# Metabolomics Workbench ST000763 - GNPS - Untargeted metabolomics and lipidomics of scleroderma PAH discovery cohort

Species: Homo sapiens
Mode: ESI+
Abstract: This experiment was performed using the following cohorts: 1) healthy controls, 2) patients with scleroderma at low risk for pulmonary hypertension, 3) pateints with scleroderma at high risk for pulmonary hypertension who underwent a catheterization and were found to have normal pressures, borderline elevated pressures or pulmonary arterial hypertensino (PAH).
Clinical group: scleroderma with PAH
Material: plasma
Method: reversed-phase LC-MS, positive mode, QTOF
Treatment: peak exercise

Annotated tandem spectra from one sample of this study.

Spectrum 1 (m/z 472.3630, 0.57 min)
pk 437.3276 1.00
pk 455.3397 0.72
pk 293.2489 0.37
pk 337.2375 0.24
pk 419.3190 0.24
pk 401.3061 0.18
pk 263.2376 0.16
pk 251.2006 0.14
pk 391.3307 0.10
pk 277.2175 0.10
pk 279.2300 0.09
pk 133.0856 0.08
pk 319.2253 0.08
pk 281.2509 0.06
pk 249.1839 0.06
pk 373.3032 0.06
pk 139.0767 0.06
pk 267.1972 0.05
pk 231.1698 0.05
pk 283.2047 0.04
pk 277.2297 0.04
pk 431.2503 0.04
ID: C26H50NO6+ fits the precursor and fragments; [M+NH4]+ of C26H46O6. Structure not assigned.
Assigned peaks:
- 139.0767 C8H11O2+
- 249.1839 C16H25O2+
- 251.2006 C16H27O2+
- 263.2376 C18H31O+
- 267.1972 C16H27O3+
- 293.2489 C19H33O2+ (loss of C7H17NO4)
- 401.3061 C26H41O3+ (loss of H9NO3)
- 419.3190 C26H43O4+ (loss of 2 H2O + NH3)
- 437.3276 C26H45O5+ (loss of H2O + NH3)
- 455.3397 C26H47O6+ (loss of NH3)

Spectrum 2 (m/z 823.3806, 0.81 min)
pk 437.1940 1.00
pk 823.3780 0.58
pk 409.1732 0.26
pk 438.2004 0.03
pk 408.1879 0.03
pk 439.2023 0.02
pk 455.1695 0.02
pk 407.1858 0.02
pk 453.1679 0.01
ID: No annotation.

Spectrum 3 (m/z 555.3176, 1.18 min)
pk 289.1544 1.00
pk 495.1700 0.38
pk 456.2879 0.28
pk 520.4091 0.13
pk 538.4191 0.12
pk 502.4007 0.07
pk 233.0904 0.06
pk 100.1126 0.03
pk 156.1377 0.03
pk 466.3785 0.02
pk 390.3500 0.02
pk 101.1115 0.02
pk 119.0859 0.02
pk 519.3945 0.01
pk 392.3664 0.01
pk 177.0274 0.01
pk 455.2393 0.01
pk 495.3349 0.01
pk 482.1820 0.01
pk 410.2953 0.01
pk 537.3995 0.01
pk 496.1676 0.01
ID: The ion is C24H54NaO8P2+.
Assigned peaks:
- 233.0904 C8H19NaO4P+
- 289.1544 C12H27NaO4P+

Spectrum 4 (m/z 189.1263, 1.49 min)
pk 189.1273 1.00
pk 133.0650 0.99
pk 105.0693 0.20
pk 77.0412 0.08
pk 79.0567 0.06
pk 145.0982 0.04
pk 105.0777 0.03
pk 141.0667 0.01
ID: The ion is C13H17O+.
Assigned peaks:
- 105.0693 C8H9+ (loss of C5H8O)
- 133.0650 C9H9O+ (loss of C4H8)
- 189.1273 precursor
Chance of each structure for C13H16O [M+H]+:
- 0.12 1-(4-ethylphenyl)-3-methylbut-2-en-1-one, CCc1ccc(C(=O)C=C(C)C)cc1
- 0.88 something else

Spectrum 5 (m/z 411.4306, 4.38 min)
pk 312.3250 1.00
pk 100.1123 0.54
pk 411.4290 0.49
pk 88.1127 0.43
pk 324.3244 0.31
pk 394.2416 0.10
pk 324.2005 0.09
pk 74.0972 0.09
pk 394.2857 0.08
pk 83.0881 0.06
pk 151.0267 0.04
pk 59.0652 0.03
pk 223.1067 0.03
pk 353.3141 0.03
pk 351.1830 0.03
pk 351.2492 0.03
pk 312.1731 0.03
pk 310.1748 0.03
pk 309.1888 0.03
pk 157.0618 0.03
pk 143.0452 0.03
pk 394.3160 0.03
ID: The ion is C26H55N2O+.
Assigned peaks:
- 74.0972 C4H12N+
- 88.1127 C5H14N+
- 100.1123 C6H14N+
- 312.3250 C20H42NO+ (loss of C6H13N)
- 324.3244 C21H42NO+ (loss of C5H13N)
- 411.4290 precursor

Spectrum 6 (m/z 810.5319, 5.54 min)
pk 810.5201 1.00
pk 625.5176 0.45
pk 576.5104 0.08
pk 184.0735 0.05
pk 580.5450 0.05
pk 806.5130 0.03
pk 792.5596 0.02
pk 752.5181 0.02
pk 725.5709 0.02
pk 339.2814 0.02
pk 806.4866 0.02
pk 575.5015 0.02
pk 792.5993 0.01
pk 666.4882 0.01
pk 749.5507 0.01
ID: Lipid: PS 38:5 (C44H76NO10P, [M+H]+). Only the total of carbons and double bonds is known.
Assigned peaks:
- 580.5450 C40H70NO+
- 752.5181 C42H75NO8P+ (loss of C2H2O2)
- 810.5201 precursor

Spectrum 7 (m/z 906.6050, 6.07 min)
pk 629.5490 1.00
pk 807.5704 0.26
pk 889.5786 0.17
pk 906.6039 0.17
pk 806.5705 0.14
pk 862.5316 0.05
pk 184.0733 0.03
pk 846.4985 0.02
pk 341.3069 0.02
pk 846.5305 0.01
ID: The ion is C47H89NO13P+.
Assigned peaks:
- 629.5490 C41H73O4+
- 889.5786 C47H86O13P+ (loss of NH3)
- 906.6039 precursor

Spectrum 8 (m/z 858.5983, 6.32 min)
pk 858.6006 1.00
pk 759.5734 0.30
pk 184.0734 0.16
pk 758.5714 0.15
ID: Likely formula C50H84NO8P ([M+H]+, ion C50H85NO8P+).
Assigned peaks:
- 184.0734 C5H15NO4P+
- 858.6006 precursor
